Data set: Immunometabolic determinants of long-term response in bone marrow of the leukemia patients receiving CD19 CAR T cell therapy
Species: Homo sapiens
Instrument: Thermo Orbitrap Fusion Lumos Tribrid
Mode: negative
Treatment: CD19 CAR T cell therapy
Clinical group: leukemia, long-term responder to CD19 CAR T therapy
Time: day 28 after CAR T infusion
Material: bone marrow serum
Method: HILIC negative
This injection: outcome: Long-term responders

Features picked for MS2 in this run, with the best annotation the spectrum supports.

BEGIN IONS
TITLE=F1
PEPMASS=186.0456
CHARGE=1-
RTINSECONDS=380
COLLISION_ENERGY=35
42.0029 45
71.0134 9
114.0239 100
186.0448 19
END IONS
No confident match or formula.

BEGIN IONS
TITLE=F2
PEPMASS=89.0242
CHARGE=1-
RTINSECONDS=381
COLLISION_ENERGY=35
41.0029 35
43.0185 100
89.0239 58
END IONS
Ion formula C3H5O3-; adduct and structure open.
Annotated peaks: 41.0029 = C2HO-; 43.0185 = C2H3O-; 89.0239 = C3H5O3- precursor

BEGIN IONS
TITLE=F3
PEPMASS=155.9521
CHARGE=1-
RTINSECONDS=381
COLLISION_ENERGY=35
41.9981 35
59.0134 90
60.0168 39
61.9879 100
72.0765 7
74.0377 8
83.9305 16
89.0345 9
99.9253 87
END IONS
No confident match or formula.

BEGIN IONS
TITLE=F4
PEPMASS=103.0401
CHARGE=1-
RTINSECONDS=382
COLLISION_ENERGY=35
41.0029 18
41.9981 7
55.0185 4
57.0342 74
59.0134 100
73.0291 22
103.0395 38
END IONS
Ion formula C4H7O3-; adduct and structure open.
Annotated peaks: 41.0029 = C2HO-; 55.0185 = C3H3O-; 57.0342 = C3H5O-; 59.0134 = C2H3O2-; 73.0291 = C3H5O2-; 103.0395 = C4H7O3- precursor

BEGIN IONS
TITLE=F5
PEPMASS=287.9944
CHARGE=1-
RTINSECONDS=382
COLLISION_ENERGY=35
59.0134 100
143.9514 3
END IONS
Unknown.
